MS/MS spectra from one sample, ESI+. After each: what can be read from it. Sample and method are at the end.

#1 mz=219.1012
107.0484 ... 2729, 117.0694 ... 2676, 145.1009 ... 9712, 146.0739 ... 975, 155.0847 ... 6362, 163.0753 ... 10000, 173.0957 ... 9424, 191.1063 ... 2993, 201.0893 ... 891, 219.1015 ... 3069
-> Composition C13H15O3+; not identified further. Class: Phenylpropanoic acids.
Peak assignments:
- 107.0484 C7H7O+
- 117.0694 C9H9+
- 145.1009 C11H13+
- 155.0847 C12H11+
- 163.0753 C10H11O2+
- 173.0957 C12H13O+
- 191.1063 C12H15O2+
- 219.1015 C13H15O3+ (precursor)

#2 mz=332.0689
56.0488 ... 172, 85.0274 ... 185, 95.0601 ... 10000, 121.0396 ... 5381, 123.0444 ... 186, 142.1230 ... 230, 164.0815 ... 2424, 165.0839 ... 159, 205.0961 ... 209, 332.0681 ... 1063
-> Putatively Piroxicam (C15H13N3O4S, [M+H]+): OC(=Nc1ccccn1)C1=C(O)c2ccccc2S(=O)(=O)N1C Alternative with the same formula: COC(=O)Nc1nc2ccc(S(=O)(=O)c3ccccc3)cc2[nH]1. Belongs to Organoheterocyclic compounds > Benzothiazines.
Peak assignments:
- 95.0601 C5H7N2+
- 121.0396 C6H5N2O+
- 164.0815 C8H10N3O+
- 332.0681 C15H14N3O4S+ (precursor)

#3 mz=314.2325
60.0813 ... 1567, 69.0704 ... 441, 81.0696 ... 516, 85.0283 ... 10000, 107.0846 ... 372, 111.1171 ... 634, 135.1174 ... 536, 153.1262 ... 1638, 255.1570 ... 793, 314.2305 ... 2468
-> Lipid: CAR 10:1 (C17H31NO4, [M+H]+).
Peak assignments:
- 60.0813 C3H10N+
- 69.0704 C5H9+
- 81.0696 C6H9+
- 85.0283 C4H5O2+
- 111.1171 C8H15+
- 135.1174 C10H15+
- 153.1262 C10H17O+
- 314.2305 C17H32NO4+ (precursor)

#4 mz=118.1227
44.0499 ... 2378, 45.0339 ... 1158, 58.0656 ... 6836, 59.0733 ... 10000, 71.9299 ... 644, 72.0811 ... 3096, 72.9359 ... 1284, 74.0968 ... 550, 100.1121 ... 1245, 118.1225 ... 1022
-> Composition C6H16NO+; not identified further. Class: Organonitrogen compounds.
Peak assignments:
- 44.0499 C2H6N+
- 45.0339 C2H5O+
- 58.0656 C3H8N+
- 72.0811 C4H10N+
- 74.0968 C4H12N+
- 100.1121 C6H14N+
- 118.1225 C6H16NO+ (precursor)

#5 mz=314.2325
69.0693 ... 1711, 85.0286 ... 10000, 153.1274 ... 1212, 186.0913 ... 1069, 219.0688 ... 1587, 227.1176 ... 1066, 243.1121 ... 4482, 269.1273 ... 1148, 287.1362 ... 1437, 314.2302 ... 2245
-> Composition C17H32NO4+; not identified further. Class: Fatty Acyls.
Peak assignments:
- 69.0693 C5H9+
- 85.0286 C4H5O2+
- 153.1274 C10H17O+
- 314.2302 C17H32NO4+ (precursor)

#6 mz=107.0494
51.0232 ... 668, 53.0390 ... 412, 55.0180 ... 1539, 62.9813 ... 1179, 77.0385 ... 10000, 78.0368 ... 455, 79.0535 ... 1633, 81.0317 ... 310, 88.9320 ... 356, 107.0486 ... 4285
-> Composition C7H7O+; not identified further.
Peak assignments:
- 51.0232 C4H3+
- 53.0390 C4H5+
- 55.0180 C3H3O+
- 77.0385 C6H5+
- 79.0535 C6H7+
- 107.0486 C7H7O+ (precursor)

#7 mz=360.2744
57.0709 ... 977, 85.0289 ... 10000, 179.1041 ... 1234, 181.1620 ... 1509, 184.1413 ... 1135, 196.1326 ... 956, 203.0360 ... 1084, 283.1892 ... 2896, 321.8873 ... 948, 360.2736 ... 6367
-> acylcarnitine; CAR 12:0;O; C19H37NO5; [M+H]+.
Peak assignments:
- 85.0289 C4H5O2+
- 196.1326 C11H18NO2+
- 283.1892 C16H27O4+
- 360.2736 C19H38NO5+ (precursor)

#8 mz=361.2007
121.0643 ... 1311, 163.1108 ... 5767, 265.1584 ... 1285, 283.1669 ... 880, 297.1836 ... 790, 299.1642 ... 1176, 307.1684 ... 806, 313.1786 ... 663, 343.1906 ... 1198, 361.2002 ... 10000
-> C21H28O5, [M+H]+: Cortisone or an isomer (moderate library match). CC12CCC(=O)C=C1CCC1C2C(=O)CC2(C)C1CCC2(O)C(=O)CO. Compound class: Lipids and lipid-like molecules > Steroids and steroid derivatives.
Peak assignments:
- 121.0643 C8H9O+
- 163.1108 C11H15O+
- 265.1584 C19H21O+
- 297.1836 C20H25O2+
- 299.1642 C19H23O3+
- 307.1684 C21H23O2+
- 313.1786 C20H25O3+
- 343.1906 C21H27O4+
- 361.2002 C21H29O5+ (precursor)

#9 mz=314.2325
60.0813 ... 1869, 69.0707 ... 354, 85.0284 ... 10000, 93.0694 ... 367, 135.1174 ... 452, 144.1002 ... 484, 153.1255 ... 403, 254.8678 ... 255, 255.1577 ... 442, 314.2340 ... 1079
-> Level 3: CAR 10:1 | C17H31NO4 | [M+H]+.
Peak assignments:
- 60.0813 C3H10N+
- 85.0284 C4H5O2+
- 135.1174 C10H15+
- 255.1577 C14H23O4+
- 314.2340 C17H32NO4+ (precursor)

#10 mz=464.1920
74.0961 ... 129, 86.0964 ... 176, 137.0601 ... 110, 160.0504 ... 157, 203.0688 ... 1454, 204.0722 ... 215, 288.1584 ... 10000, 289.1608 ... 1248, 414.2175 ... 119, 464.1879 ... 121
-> Ion C23H30NO9+, likely [M+H]+ of C23H29NO9; structure open.
Peak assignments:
- 203.0688 C12H11O3+
- 288.1584 C17H22NO3+
- 464.1879 C23H30NO9+ (precursor)
Possible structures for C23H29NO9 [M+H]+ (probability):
- COc1cc(C=CC=CC(=O)N2CCCCC2)ccc1OC1OC(C(=O)O)C(O)C(O)C1O (in silico) (20%)
- other (80%)

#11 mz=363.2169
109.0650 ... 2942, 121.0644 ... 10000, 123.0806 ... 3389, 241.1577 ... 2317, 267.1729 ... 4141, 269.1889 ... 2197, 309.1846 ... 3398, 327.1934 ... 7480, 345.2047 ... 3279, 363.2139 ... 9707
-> Tentative: Hydrocortisone (C21H30O5, [M+H]+), CC12CCC(=O)C=C1CCC1C2C(O)CC2(C)C1CCC2(O)C(=O)CO, or a close isomer. (Steroids and steroid derivatives).
Peak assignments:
- 109.0650 C7H9O+
- 121.0644 C8H9O+
- 123.0806 C8H11O+
- 241.1577 C17H21O+
- 267.1729 C19H23O+
- 269.1889 C19H25O+
- 309.1846 C21H25O2+
- 327.1934 C21H27O3+
- 345.2047 C21H29O4+
- 363.2139 C21H31O5+ (precursor)

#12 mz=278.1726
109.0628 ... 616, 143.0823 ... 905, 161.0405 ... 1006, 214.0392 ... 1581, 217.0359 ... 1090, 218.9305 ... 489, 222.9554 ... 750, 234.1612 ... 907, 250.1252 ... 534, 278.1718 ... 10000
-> No confident match or formula.

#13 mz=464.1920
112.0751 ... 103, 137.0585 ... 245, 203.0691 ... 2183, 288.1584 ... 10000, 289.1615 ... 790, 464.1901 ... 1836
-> Ion C23H30NO9+, likely [M+H]+ of C23H29NO9; structure open. Class: Organooxygen compounds.
Peak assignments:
- 203.0691 C12H11O3+
- 288.1584 C17H22NO3+
- 464.1901 C23H30NO9+ (precursor)
Possible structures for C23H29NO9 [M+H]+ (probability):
- COc1cc(C=CC=CC(=O)N2CCCCC2)ccc1OC1OC(C(=O)O)C(O)C(O)C1O (in silico) (20%)
- other (80%)

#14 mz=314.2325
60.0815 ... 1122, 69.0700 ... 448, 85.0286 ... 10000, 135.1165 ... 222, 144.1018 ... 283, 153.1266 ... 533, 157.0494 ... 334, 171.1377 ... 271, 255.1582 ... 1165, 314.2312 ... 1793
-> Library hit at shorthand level: CAR 10:1 | C17H32NO4 | [M]+.
Peak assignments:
- 60.0815 C3H10N+
- 85.0286 C4H5O2+
- 135.1165 C10H15+
- 153.1266 C10H17O+
- 255.1582 C14H23O4+
- 314.2312 C17H32NO4+ (precursor)

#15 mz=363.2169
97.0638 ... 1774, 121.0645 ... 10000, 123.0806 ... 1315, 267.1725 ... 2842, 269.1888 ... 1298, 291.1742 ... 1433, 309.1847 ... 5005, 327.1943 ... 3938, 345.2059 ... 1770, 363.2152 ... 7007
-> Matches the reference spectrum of Hydrocortisone. Formula C21H30O5, ion [M+H]+, structure OCC(=O)C1(O)CCC2C3CCC4=CC(=O)CCC4(C)C3C(O)CC21C. Compound class: Lipids and lipid-like molecules > Steroids and steroid derivatives.
Peak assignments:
- 97.0638 C6H9O+
- 121.0645 C8H9O+
- 123.0806 C8H11O+
- 269.1888 C19H25O+
- 291.1742 C21H23O+
- 309.1847 C21H25O2+
- 327.1943 C21H27O3+
- 345.2059 C21H29O4+
- 363.2152 C21H31O5+ (precursor)

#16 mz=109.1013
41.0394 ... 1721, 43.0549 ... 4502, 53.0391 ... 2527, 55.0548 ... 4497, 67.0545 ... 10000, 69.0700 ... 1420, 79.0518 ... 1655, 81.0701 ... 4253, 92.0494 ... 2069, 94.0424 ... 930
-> Composition C8H13+; not identified further.
Peak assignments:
- 41.0394 C3H5+
- 43.0549 C3H7+
- 53.0391 C4H5+
- 55.0548 C4H7+
- 67.0545 C5H7+
- 69.0700 C5H9+
- 81.0701 C6H9+

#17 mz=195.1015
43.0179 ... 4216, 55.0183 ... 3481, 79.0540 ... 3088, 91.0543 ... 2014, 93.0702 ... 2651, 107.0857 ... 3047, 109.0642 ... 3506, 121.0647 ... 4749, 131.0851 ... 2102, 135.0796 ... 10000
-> Composition C11H15O3+; not identified further.
Peak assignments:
- 43.0179 C2H3O+
- 55.0183 C3H3O+
- 79.0540 C6H7+
- 91.0543 C7H7+
- 93.0702 C7H9+
- 107.0857 C8H11+
- 109.0642 C7H9O+
- 121.0647 C8H9O+
- 131.0851 C10H11+
- 135.0796 C9H11O+

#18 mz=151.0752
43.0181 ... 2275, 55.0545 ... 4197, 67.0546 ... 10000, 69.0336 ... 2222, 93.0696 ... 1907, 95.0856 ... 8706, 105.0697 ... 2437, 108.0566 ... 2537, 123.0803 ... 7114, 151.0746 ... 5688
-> Composition C9H11O2+; not identified further.
Peak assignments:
- 43.0181 C2H3O+
- 55.0545 C4H7+
- 67.0546 C5H7+
- 69.0336 C4H5O+
- 93.0696 C7H9+
- 95.0856 C7H11+
- 105.0697 C8H9+
- 108.0566 C7H8O+•
- 123.0803 C8H11O+
- 151.0746 C9H11O2+ (precursor)

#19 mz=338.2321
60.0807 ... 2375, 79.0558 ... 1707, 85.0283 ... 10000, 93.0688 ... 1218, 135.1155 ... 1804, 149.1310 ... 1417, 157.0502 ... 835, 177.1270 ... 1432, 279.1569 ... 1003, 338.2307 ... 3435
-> CAR 12:3, C19H31NO4, [M+H]+; acylcarnitine by its class-specific fragments.
Peak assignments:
- 60.0807 C3H10N+
- 85.0283 C4H5O2+
- 93.0688 C7H9+
- 157.0502 C7H9O4+
- 177.1270 C12H17O+
- 338.2307 C19H32NO4+ (precursor)

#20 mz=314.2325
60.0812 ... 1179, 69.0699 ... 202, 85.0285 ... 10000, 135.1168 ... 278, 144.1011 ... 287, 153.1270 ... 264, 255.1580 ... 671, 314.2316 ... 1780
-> CAR 10:1, C17H32NO4, [M]+ (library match).
Peak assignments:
- 60.0812 C3H10N+
- 85.0285 C4H5O2+
- 135.1168 C10H15+
- 153.1270 C10H17O+
- 255.1580 C14H23O4+
- 314.2316 C17H32NO4+ (precursor)

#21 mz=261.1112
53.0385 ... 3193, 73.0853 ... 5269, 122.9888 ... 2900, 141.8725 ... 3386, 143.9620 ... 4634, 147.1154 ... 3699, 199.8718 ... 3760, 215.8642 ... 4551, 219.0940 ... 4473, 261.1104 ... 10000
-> No confident match or formula.

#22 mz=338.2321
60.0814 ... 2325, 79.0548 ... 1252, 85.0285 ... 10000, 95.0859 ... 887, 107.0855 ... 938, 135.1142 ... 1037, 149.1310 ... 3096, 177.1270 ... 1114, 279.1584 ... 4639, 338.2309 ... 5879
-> Fragments are those of a acylcarnitine. Mass fits CAR 12:3, C19H31NO4, as [M+H]+.
Peak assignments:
- 60.0814 C3H10N+
- 79.0548 C6H7+
- 85.0285 C4H5O2+
- 95.0859 C7H11+
- 107.0855 C8H11+
- 177.1270 C12H17O+
- 279.1584 C16H23O4+
- 338.2309 C19H32NO4+ (precursor)

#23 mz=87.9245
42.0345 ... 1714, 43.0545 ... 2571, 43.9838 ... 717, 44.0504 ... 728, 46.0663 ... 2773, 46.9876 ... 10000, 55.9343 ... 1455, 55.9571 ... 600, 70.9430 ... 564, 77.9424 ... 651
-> No annotation.

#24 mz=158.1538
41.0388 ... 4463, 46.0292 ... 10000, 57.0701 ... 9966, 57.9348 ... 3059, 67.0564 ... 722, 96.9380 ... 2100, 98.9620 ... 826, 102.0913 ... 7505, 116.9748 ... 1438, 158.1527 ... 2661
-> Ion C9H20NO+, likely [M+H]+ of C9H19NO; structure open.
Peak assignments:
- 41.0388 C3H5+
- 46.0292 CH4NO+
- 57.0701 C4H9+
- 102.0913 C5H12NO+
- 158.1527 C9H20NO+ (precursor)
Possible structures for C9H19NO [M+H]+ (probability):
- N,N-dibutylformamide, CCCCN(C=O)CCCC (17%)
- N,N-bis(2-methylpropyl)formamide, CC(C)CN(C=O)CC(C)C (6%)
- other (77%)

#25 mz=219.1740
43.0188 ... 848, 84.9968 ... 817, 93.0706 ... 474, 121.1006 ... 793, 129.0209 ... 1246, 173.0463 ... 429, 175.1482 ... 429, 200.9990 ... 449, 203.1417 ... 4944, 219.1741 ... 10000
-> Composition C15H23O+; not identified further. Class: Prenol lipids.
Peak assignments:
- 93.0706 C7H9+
- 121.1006 C9H13+
- 175.1482 C13H19+
- 203.1417 C14H19O+
- 219.1741 C15H23O+ (precursor)

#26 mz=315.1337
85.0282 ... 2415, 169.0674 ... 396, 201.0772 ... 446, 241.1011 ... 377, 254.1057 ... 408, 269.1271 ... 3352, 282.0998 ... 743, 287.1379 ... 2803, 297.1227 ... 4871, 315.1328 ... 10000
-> Ion C17H19N2O4+, likely [M+H]+ of C17H18N2O4; structure open.
Peak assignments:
- 85.0282 C4H5O2+
- 269.1271 C16H17N2O2+
- 282.0998 C16H14N2O3+•
- 287.1379 C16H19N2O3+
- 297.1227 C17H17N2O3+
- 315.1328 C17H19N2O4+ (precursor)
Possible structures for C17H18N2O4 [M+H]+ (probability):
- C=CC1=C(C)C(=O)NC1=Cc1[nH]c(C=O)c(CCC(=O)O)c1C (20%)
- C=CC1=C(C)C(=Cc2[nH]c(C=O)c(CCC(=O)O)c2C)NC1=O (4%)
- other (76%)

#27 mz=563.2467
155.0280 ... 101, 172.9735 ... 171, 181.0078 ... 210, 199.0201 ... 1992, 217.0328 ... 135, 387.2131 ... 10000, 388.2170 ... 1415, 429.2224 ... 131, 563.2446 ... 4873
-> Ion C27H40NaO11+, likely [M+Na]+ of C27H40O11; structure open.
Peak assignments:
- 199.0201 C6H8NaO6+
- 387.2131 C21H32NaO5+
- 563.2446 C27H40NaO11+ (precursor)
Possible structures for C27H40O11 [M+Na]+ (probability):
- Tetrahydroaldosterone-3-glucuronide, CC12CCC(OC3OC(C(=O)O)C(O)C(O)C3O)CC1CCC1C2C2CC3(C(O)O2)C(C(=O)CO)CCC13 (17%)
- CC12CCC(O)CC1CCC1C2C(=O)CC2(C)C1CCC2(O)C(=O)COC1OC(C(=O)O)C(O)C(O)C1O (12%)
- other (71%)

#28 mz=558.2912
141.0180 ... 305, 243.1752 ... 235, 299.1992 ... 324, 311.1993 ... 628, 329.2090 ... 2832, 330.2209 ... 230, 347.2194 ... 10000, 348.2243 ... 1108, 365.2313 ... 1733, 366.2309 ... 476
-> Ion C27H44NO11+, likely [M+NH4]+ of C27H40O11; structure open.
Peak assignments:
- 329.2090 C21H29O3+
- 347.2194 C21H31O4+
- 365.2313 C21H33O5+
Possible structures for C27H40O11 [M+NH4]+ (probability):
- CC12CCC(OC3OC(C(=O)O)C(O)C(O)C3O)CC1CCC1C2C(=O)CC2(C)C1CCC2(O)C(=O)CO (38%)
- CC12CCC(O)CC1CCC1C2C(=O)CC2(C)C1CCC2(O)C(=O)COC1OC(C(=O)O)C(O)C(O)C1O (21%)
- Tetrahydroaldosterone-3-glucuronide, CC12CCC(OC3OC(C(=O)O)C(O)C(O)C3O)CC1CCC1C2C2CC3(C(O)O2)C(C(=O)CO)CCC13 (4%)
- other (37%)

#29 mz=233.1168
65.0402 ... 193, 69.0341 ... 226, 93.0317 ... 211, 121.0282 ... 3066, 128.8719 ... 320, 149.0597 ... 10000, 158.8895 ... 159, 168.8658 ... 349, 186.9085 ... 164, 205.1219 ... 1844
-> Composition C14H17O3+; not identified further. Class: Organooxygen compounds.
Peak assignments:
- 121.0282 C7H5O2+
- 149.0597 C9H9O2+
- 205.1219 C13H17O2+

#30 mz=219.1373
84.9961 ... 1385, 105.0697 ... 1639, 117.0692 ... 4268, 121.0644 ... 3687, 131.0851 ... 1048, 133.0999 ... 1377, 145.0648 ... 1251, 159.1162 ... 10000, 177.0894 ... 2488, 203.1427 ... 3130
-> Composition C14H19O2+; not identified further.
Peak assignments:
- 105.0697 C8H9+
- 117.0692 C9H9+
- 121.0644 C8H9O+
- 131.0851 C10H11+
- 133.0999 C10H13+
- 145.0648 C10H9O+
- 159.1162 C12H15+
Possible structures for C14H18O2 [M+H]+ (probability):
- methyl (2R)-2-[4-(2-methylprop-1-enyl)phenyl]propanoate, COC(=O)C(C)c1ccc(C=C(C)C)cc1 (17%)
- other (83%)

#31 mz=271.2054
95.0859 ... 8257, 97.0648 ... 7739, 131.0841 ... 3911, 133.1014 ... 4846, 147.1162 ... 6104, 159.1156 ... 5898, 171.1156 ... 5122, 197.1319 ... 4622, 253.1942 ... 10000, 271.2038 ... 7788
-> Composition C19H27O+; not identified further. Class: Steroids and steroid derivatives.
Peak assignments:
- 95.0859 C7H11+
- 97.0648 C6H9O+
- 133.1014 C10H13+
- 147.1162 C11H15+
- 159.1156 C12H15+
- 171.1156 C13H15+
- 197.1319 C15H17+
- 253.1942 C19H25+
- 271.2038 C19H27O+ (precursor)
Possible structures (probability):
- Dehydroepiandrosterone, CC12CCC3C(CC=C4CC(O)CCC43C)C1CCC2=O as [M+H-H2O]+ (30%)
- CC12CCCC=C1CCC1C2=CCC2(C)C(=O)CCC12 as [M+H]+ (7%)
- CC12CCC3C(C(O)C=C4CCCCC43C)C1CCC2=O as [M+H-H2O]+ (5%)
- CC12CCC3C(CC=C4CCCC(O)C43C)C1CCC2=O as [M+H-H2O]+ (4%)
- CC12CCC3C(CC=C4CCC(O)CC43C)C1CCC2=O as [M+H-H2O]+ (3%)
- other (51%)

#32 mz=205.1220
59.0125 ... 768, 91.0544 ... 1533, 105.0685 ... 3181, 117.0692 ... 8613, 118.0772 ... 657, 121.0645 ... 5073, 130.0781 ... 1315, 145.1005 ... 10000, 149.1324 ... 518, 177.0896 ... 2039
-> Composition C13H17O2+; not identified further.
Peak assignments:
- 59.0125 C2H3O2+
- 91.0544 C7H7+
- 117.0692 C9H9+
- 121.0645 C8H9O+
- 130.0781 C10H10+•
- 145.1005 C11H13+
- 149.1324 C11H17+
- 177.0896 C11H13O2+

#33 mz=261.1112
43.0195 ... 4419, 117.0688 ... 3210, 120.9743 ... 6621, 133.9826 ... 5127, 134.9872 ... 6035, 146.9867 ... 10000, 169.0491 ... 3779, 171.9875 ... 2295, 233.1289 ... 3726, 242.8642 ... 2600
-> Not annotated.

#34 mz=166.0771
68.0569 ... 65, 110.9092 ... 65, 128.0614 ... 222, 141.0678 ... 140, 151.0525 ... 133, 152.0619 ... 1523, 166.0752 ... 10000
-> Not annotated.

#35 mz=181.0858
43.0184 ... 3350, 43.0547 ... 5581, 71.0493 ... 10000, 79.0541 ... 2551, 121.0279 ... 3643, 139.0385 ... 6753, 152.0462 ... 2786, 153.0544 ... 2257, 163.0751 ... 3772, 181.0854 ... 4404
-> Composition C10H13O3+; not identified further.
Peak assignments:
- 43.0184 C2H3O+
- 43.0547 C3H7+
- 71.0493 C4H7O+
- 79.0541 C6H7+
- 121.0279 C7H5O2+
- 139.0385 C7H7O3+
- 152.0462 C8H8O3+•
- 153.0544 C8H9O3+
- 163.0751 C10H11O2+
- 181.0854 C10H13O3+ (precursor)

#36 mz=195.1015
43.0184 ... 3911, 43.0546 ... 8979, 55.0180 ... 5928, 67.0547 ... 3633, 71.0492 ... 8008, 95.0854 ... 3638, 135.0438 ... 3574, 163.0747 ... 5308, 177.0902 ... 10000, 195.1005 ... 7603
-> Composition C11H15O3+; not identified further.
Peak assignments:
- 43.0184 C2H3O+
- 43.0546 C3H7+
- 55.0180 C3H3O+
- 67.0547 C5H7+
- 71.0492 C4H7O+
- 95.0854 C7H11+
- 135.0438 C8H7O2+
- 163.0747 C10H11O2+
- 177.0902 C11H13O2+
- 195.1005 C11H15O3+ (precursor)

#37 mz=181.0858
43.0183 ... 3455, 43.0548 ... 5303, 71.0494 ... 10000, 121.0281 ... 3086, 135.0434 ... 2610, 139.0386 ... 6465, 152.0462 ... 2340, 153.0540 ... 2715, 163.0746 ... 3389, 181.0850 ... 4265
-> Ion C10H13O3+, likely [M+H]+ of C10H12O3; structure open.
Peak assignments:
- 43.0183 C2H3O+
- 43.0548 C3H7+
- 71.0494 C4H7O+
- 121.0281 C7H5O2+
- 135.0434 C8H7O2+
- 139.0386 C7H7O3+
- 152.0462 C8H8O3+•
- 153.0540 C8H9O3+
- 163.0746 C10H11O2+
- 181.0850 C10H13O3+ (precursor)

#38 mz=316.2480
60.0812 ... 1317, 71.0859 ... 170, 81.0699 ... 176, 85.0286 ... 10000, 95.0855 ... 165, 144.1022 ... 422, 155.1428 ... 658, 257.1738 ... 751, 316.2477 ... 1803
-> C17H33NO4, seen as [M+H]+: CAR 10:0. Compound class: acylcarnitine.
Peak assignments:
- 60.0812 C3H10N+
- 71.0859 C5H11+
- 81.0699 C6H9+
- 85.0286 C4H5O2+
- 95.0855 C7H11+
- 144.1022 C7H14NO2+
- 155.1428 C10H19O+
- 257.1738 C14H25O4+
- 316.2477 C17H34NO4+ (precursor)

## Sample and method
Organism: Homo sapiens
MS platform: 6545 Q-TOF LC/MS
Study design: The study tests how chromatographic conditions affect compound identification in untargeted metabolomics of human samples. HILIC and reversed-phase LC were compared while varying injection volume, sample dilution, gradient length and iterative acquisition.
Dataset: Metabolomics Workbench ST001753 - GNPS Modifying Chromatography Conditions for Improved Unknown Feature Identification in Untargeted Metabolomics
Keywords: GNPS
